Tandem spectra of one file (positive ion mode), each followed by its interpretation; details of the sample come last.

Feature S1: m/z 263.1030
130.0652|125 [C9H8N+]
157.0763|999 [C10H9N2+]
158.0603|145 [C10H8NO+]
175.0868|551 [C10H11N2O+ loss of C3H4O3]
203.0816|239 [C11H11N2O2+ loss of C2H4O2]
217.0977|81 [C12H13N2O2+ loss of CH2O2]
221.0924|273 [C11H13N2O3+ loss of C2H2O]
245.0924|109 [C13H13N2O3+ loss of H2O]
263.1033|63 [C13H15N2O4+ precursor]
Annotation?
Likely formula C13H14N2O4 ([M+H]+, ion C13H15N2O4+). Class: Indoles and derivatives. Observed at 331 s.
Ranked candidates for C13H14N2O4 [M+H]+: CC(=O)N1C(C(=O)O)CC2(O)c3ccccc3NC12, p=0.40 | 2-acetamido-3-(2-oxo-1,3-dihydroindol-3-yl)propanoic acid, CC(=O)NC(CC1C(=O)Nc2ccccc21)C(=O)O, p=0.16 | something else, p=0.44

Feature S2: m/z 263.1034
130.0654|121 [C9H8N+]
157.0763|999 [C10H9N2+]
158.0606|173 [C10H8NO+]
175.0867|550 [C10H11N2O+ loss of C3H4O3]
203.0813|215 [C11H11N2O2+ loss of C2H4O2]
217.0972|82 [C12H13N2O2+ loss of CH2O2]
221.0926|250 [C11H13N2O3+ loss of C2H2O]
245.0917|97 [C13H13N2O3+ loss of H2O]
263.1028|49 [C13H15N2O4+ precursor]
Annotation?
Likely formula C13H14N2O4 ([M+H]+, ion C13H15N2O4+). Class: Indoles and derivatives. Observed at 336 s.
Ranked candidates for C13H14N2O4 [M+H]+: CC(=O)N1C(C(=O)O)CC2(O)c3ccccc3NC12, p=0.40 | 2-acetamido-3-(2-oxo-1,3-dihydroindol-3-yl)propanoic acid, CC(=O)NC(CC1C(=O)Nc2ccccc21)C(=O)O, p=0.16 | something else, p=0.44

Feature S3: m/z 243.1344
84.0446|615 [C4H6NO+]
84.0810|43 [C5H10N+]
86.0966|999 [C5H12N+]
129.0659|79 [C5H9N2O2+]
132.1020|701 [C6H14NO2+]
141.0657|90 [C6H9N2O2+]
197.1286|663 [C10H17N2O2+ loss of CH2O2]
243.1333|156 [C11H19N2O4+ precursor]
Which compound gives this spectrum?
Likely formula C11H18N2O4 ([M+H]+, ion C11H19N2O4+). Class: Carboxylic acids and derivatives. Observed at 340 s.
Ranked candidates for C11H18N2O4 [M+H]+: 3-(5-butan-2-yl-3,6-dioxopiperazin-2-yl)propanoic acid, CCC(C)C1NC(=O)C(CCC(=O)O)NC1=O, p=0.07 | PyroglutamylIsoleucine, CCC(C)C(NC(=O)C1CCC(=O)N1)C(=O)O, p=0.06 | Pyroglutamylleucine, CC(C)CC(NC(=O)C1CCC(=O)N1)C(=O)O, p=0.05 | something else, p=0.82

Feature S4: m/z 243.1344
84.0447|655 [C4H6NO+]
86.0966|999 [C5H12N+]
102.0914|47 [C5H12NO+]
129.0661|107 [C5H9N2O2+]
132.1020|713 [C6H14NO2+]
141.0657|106 [C6H9N2O2+]
197.1286|725 [C10H17N2O2+ loss of CH2O2]
243.1345|127 [C11H19N2O4+ precursor]
What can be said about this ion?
Likely formula C11H18N2O4 ([M+H]+, ion C11H19N2O4+). Class: Carboxylic acids and derivatives. Observed at 346 s.
Ranked candidates for C11H18N2O4 [M+H]+: 3-(5-butan-2-yl-3,6-dioxopiperazin-2-yl)propanoic acid, CCC(C)C1NC(=O)C(CCC(=O)O)NC1=O, p=0.07 | PyroglutamylIsoleucine, CCC(C)C(NC(=O)C1CCC(=O)N1)C(=O)O, p=0.06 | Pyroglutamylleucine, CC(C)CC(NC(=O)C1CCC(=O)N1)C(=O)O, p=0.05 | something else, p=0.82

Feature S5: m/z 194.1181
79.0545|16
106.0653|53 [C7H8N+ loss of C4H8O2]
107.0490|30 [C7H7O+ loss of C4H9NO]
108.0446|44 [C6H6NO+ loss of C5H10O]
134.0602|114 [C8H8NO+ loss of C3H8O]
135.0441|477 [C8H7O2+ loss of C3H9N]
166.0863|21 [C9H12NO2+ loss of C2H4]
194.1178|999 [C11H16NO2+ precursor]
Which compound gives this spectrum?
Composition C11H16NO2+; not identified further. Observed at 352 s.
Ranked candidates for C11H16NO2 [M]+: (4-carboxyphenyl)methyl-trimethylazanium, C[N+](C)(C)Cc1ccc(C(=O)O)cc1, p=0.30 | something else, p=0.70

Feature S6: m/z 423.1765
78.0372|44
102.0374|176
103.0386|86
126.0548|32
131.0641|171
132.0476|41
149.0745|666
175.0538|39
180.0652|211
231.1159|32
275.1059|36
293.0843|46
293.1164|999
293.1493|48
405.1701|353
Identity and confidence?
No annotation. Observed at 363 s.

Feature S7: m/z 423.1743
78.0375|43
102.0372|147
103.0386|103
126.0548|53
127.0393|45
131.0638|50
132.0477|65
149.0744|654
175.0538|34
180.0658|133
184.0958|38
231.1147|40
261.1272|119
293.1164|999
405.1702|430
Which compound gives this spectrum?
Unassigned. Observed at 363 s.

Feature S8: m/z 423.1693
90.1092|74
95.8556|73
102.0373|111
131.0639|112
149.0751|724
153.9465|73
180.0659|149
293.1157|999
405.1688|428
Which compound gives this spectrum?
No annotation. Observed at 364 s.

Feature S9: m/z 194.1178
107.0494|35 [C7H7O+ loss of C4H9NO]
120.0807|16
135.0441|471 [C8H7O2+ loss of C3H9N]
194.1177|999 [C11H16NO2+ precursor]
Annotation?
Composition C11H16NO2+; not identified further. Observed at 372 s.

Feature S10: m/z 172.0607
80.0133|220 [C4H2NO+ loss of C3H8O3]
85.0286|97 [C4H5O2+ loss of C3H5NO2]
89.9400|50
98.0237|58 [C4H4NO2+ loss of C3H6O2]
107.9505|59
109.1011|39
112.0394|999 [C5H6NO2+ loss of C2H4O2]
113.0233|99 [C5H5O3+ loss of C2H5NO]
125.9610|73
130.9664|155
131.0340|261 [C5H7O4+ loss of C2H3N]
140.0341|251 [C6H6NO3+ loss of CH4O]
144.0654|130 [C6H10NO3+ loss of CO]
148.9770|413
158.0452|147 [C6H8NO4+ loss of CH2]
172.0612|109 [C7H10NO4+ precursor]
Annotation?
Likely formula C7H9NO4 ([M+H]+, ion C7H10NO4+). Class: Carboxylic acids and derivatives. Observed at 382 s.
Ranked candidates for C7H9NO4 [M+H]+: dimethyl 2-cyanobutanedioate, COC(=O)CC(C#N)C(=O)OC, p=0.15 | dimethyl 2-isocyanobutanedioate, [C-]#[N+]C(CC(=O)OC)C(=O)OC, p=0.12 | something else, p=0.73

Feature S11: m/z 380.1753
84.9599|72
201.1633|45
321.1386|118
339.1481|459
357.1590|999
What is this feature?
No confident match or formula. Observed at 414 s.

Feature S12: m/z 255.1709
97.0649|89 [C6H9O+]
130.1228|999 [C7H16NO+]
140.1062|55 [C8H14NO+]
141.0661|261 [C6H9N2O2+]
166.1228|155 [C10H16NO+ loss of C3H7NO2]
209.1288|749 [C11H17N2O2+ loss of C2H6O]
209.1651|95 [C12H21N2O+ loss of CH2O2]
227.1754|35
237.1606|263 [C13H21N2O2+ loss of H2O]
255.1705|698 [C13H23N2O3+ precursor]
What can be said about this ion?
Composition C13H23N2O3+; not identified further. Class: Carboxylic acids and derivatives. Observed at 422 s.

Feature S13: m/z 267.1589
81.0701|96 [C6H9+]
93.0700|55 [C7H9+]
95.0857|44 [C7H11+]
109.0651|99 [C7H9O+]
119.0857|50 [C9H11+]
123.0806|129 [C8H11O+]
133.1011|41 [C10H13+]
143.0862|23 [C11H11+]
147.1171|22 [C11H15+]
157.1012|45 [C12H13+]
171.1171|22 [C13H15+ loss of C2H8O4]
175.1120|176 [C12H15O+ loss of C3H8O3]
201.1279|23 [C14H17O+ loss of CH6O3]
213.1283|22 [C15H17O+ loss of 3 H2O]
219.1382|44 [C14H19O2+ loss of CH4O2]
231.1384|96 [C15H19O2+ loss of 2 H2O]
249.1486|120 [C15H21O3+ loss of H2O]
267.1588|999 [C15H23O4+ precursor]
Which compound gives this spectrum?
Likely formula C15H22O4 ([M+H]+, ion C15H23O4+). Observed at 426 s.

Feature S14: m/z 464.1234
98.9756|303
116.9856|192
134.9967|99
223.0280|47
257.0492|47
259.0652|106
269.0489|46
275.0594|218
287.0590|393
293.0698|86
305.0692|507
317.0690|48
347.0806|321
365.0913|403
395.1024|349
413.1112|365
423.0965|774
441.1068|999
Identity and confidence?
No confident match or formula. Observed at 431 s.

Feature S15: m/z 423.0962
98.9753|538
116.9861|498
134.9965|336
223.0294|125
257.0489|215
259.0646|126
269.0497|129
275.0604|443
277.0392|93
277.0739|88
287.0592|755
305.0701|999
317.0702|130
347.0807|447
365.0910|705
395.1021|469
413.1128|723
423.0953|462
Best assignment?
Not annotated. Observed at 433 s.

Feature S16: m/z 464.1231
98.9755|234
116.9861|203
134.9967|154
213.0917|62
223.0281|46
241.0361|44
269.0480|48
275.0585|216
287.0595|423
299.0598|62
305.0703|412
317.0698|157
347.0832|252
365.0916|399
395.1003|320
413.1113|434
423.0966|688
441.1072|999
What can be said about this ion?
Not annotated. Observed at 436 s.

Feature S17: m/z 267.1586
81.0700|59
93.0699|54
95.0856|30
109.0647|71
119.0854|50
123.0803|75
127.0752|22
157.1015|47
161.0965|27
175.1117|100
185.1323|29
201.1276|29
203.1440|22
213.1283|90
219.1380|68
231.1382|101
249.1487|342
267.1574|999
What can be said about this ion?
Unassigned. Observed at 437 s.

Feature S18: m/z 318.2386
83.0859|69 [C6H11+]
86.0966|282 [C5H12N+]
87.0556|94 [C3H7N2O+]
100.1125|32
118.1228|961 [C6H16NO+]
128.1069|91 [C7H14NO+]
173.1286|999 [C8H17N2O2+]
201.1236|77 [C9H17N2O3+]
300.2285|528 [C15H30N3O3+ loss of H2O]
Annotation?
Likely formula C15H31N3O4 ([M+H]+, ion C15H32N3O4+). Observed at 446 s.

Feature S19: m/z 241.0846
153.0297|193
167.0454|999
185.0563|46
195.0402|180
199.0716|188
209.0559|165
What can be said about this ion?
No confident match or formula. Observed at 452 s.

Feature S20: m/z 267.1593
81.0702|55 [C6H9+]
95.0856|32 [C7H11+]
97.0649|119 [C6H9O+]
107.0494|37 [C7H7O+]
107.0858|59 [C8H11+]
109.0650|124 [C7H9O+]
123.0807|148 [C8H11O+]
125.0599|999 [C7H9O2+]
125.0963|652 [C8H13O+]
134.0966|32
143.0702|63 [C7H11O3+]
203.1433|60 [C14H19O+ loss of CH2O2 + H2O]
231.1384|127 [C15H19O2+ loss of 2 H2O]
249.1228|35
249.1488|983 [C15H21O3+ loss of H2O]
267.1584|168 [C15H23O4+ precursor]
What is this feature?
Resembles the [M+H]+ spectrum of 7-oxabicyclo[4.1.0]hept-3-ylmethyl7-oxabicyclo[4.1.0]heptane-3-carboxylate (O=C(OCC1CCC2OC2C1)C1CCC2OC2C1, m/z 253.1434); the precursor differs by +CH2. 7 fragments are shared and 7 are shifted. Ion C15H23O4+, neutral C15H22O4. The scaffold is a hypothesis. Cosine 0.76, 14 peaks. Observed at 452 s.

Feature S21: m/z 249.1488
81.0701|70 [C6H9+]
95.0856|62 [C7H11+]
97.0650|99 [C6H9O+]
107.0857|65 [C8H11+]
109.0648|145 [C7H9O+]
119.0854|31
123.0807|139 [C8H11O+]
125.0598|999 [C7H9O2+]
125.0962|448 [C8H13O+]
185.1326|60 [C14H17+ loss of CH2O2 + H2O]
193.0860|88 [C11H13O3+ loss of C4H8]
217.0609|34
231.1378|70 [C15H19O2+ loss of H2O]
249.1482|527 [C15H21O3+ precursor]
What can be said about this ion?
Composition C15H21O3+; not identified further. Class: Organooxygen compounds. Observed at 457 s.

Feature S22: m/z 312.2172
109.0646|62 [C7H9O+]
123.0805|69 [C8H11O+]
125.0598|506 [C7H9O2+]
125.0962|437 [C8H13O+]
231.1375|61 [C15H19O2+ loss of C2H11NO2]
249.1225|37
249.1485|999 [C15H21O3+ loss of C2H9NO]
267.1583|196 [C15H23O4+ loss of C2H7N]
Annotation?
Composition C17H30NO4+; not identified further. Observed at 457 s.

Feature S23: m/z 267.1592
81.0700|82 [C6H9+]
95.0857|33
97.0650|100 [C6H9O+]
109.0650|154 [C7H9O+]
123.0807|210 [C8H11O+]
125.0598|979 [C7H9O2+]
125.0962|635 [C8H13O+]
203.1439|36
231.1379|117 [C15H19O2+ loss of 2 H2O]
249.1231|33
249.1488|999 [C15H21O3+ loss of H2O]
267.1582|40 [C15H23O4+ precursor]
Identity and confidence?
Composition C15H23O4+; not identified further. Observed at 457 s.

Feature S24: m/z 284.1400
125.0710|38 [C6H9N2O+]
130.0652|999 [C9H8N+ indolylmethyl (quinolinium)]
132.0808|59 [C9H10N+ from *Cc1c[nH]c2ccccc12]
170.0599|107 [C11H8NO+]
284.1392|273 [C16H18N3O2+ precursor]
Identity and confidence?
cyclo(L-Trp-L-Pro), C16H17N3O2, [M+H]+, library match (level 2). SMILES O=C1NC(Cc2c[nH]c3ccccc23)C(=O)N2CCCC12. Compound class: Organic acids and derivatives / Carboxylic acids and derivatives. Observed at 458 s.

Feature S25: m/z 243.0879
113.0601|7
172.0870|141 [C10H10N3+ loss of C2HNO2]
197.2018|7
198.0652|11
200.0821|27 [C11H10N3O+ loss of HNCO]
216.0768|134 [C11H10N3O2+ loss of HCN]
243.0879|999 [C12H11N4O2+ precursor]
What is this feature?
[M+H]+ of C12H10N4O2: lumichrome, Cc1cc2nc3[nH]c(=O)[nH]c(=O)c3nc2cc1C. Class: Pteridines and derivatives. Observed at 489 s.
Ranked candidates for C12H10N4O2 [M+H]+: lumichrome, Cc1cc2nc3[nH]c(=O)[nH]c(=O)c3nc2cc1C, p=0.95 | something else, p=0.05

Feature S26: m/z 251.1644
81.0700|116 [C6H9+]
95.0857|63 [C7H11+]
105.0701|155 [C8H9+]
107.0856|56 [C8H11+]
109.0649|174 [C7H9O+]
110.0236|92
119.0857|183 [C9H11+]
125.0962|576 [C8H13O+]
127.0754|839 [C7H11O2+]
131.0857|159 [C10H11+]
145.1011|66 [C11H13+]
171.1169|71 [C13H15+ loss of C2H8O3]
173.1326|999 [C13H17+ loss of C2H6O3]
177.0910|60 [C11H13O2+ loss of C4H10O]
187.1485|141 [C14H19+ loss of CH2O2 + H2O]
215.1435|127 [C15H19O+ loss of 2 H2O]
233.1538|265 [C15H21O2+ loss of H2O]
251.1638|101 [C15H23O3+ precursor]
Which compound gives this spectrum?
Likely formula C15H22O3 ([M+H]+, ion C15H23O3+). Observed at 495 s.

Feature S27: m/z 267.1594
81.0701|106 [C6H9+]
95.0858|41 [C7H11+]
107.0493|190 [C7H7O+]
107.0854|56 [C8H11+]
109.0650|120 [C7H9O+]
119.0859|32
121.1015|36
123.0805|139 [C8H11O+]
125.0598|999 [C7H9O2+]
125.0961|326 [C8H13O+]
159.1166|40 [C12H15+]
177.1273|53 [C12H17O+ loss of C3H6O3]
203.1435|48 [C14H19O+ loss of CH2O2 + H2O]
219.1372|32
231.1376|92 [C15H19O2+ loss of 2 H2O]
249.1484|357 [C15H21O3+ loss of H2O]
249.1857|52
267.1590|348 [C15H23O4+ precursor]
Identity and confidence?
Composition C15H23O4+; not identified further. Observed at 526 s.

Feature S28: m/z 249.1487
81.0700|65 [C6H9+]
84.9598|108
95.0857|92 [C7H11+]
97.0651|54 [C6H9O+]
105.0698|60 [C8H9+]
107.0490|87 [C7H7O+]
119.0852|64 [C9H11+]
121.1011|64 [C9H13+]
123.0802|100 [C8H11O+]
125.0599|999 [C7H9O2+]
125.0963|303 [C8H13O+]
143.9974|61
171.1175|49 [C13H15+ loss of C2H6O3]
185.1328|48 [C14H17+ loss of CH2O2 + H2O]
189.1273|55 [C13H17O+ loss of C2H4O2]
203.1436|73 [C14H19O+ loss of CH2O2]
231.1385|106 [C15H19O2+ loss of H2O]
249.1478|442 [C15H21O3+ precursor]
Identity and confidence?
Composition C15H21O3+; not identified further. Class: Organooxygen compounds. Possibly an in-source product of S27. Observed at 528 s.

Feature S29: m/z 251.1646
81.0701|303 [C6H9+]
95.0855|104 [C7H11+]
105.0699|110 [C8H9+]
107.0855|204 [C8H11+]
109.0647|226 [C7H9O+]
119.0856|188 [C9H11+]
123.0805|229 [C8H11O+]
125.0595|86 [C7H9O2+]
127.0753|89 [C7H11O2+]
133.1014|109 [C10H13+]
147.1169|116 [C11H15+]
159.1175|183 [C12H15+ loss of C3H8O3]
173.1334|98 [C13H17+ loss of C2H6O3]
203.1431|100 [C14H19O+ loss of CH4O2]
205.1592|119 [C14H21O+ loss of CH2O2]
215.1437|255 [C15H19O+ loss of 2 H2O]
233.1539|315 [C15H21O2+ loss of H2O]
251.1644|999 [C15H23O3+ precursor]
What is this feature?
Composition C15H23O3+; not identified further. Observed at 533 s.

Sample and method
Organism or sample type: Fusarium culmorum
MS platform: Q-Exactive
Preparation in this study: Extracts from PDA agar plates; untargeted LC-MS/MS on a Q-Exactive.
Treatment: monoculture
Medium: PDA agar
Data set: Fusarium - Serratia Interaction
Keywords: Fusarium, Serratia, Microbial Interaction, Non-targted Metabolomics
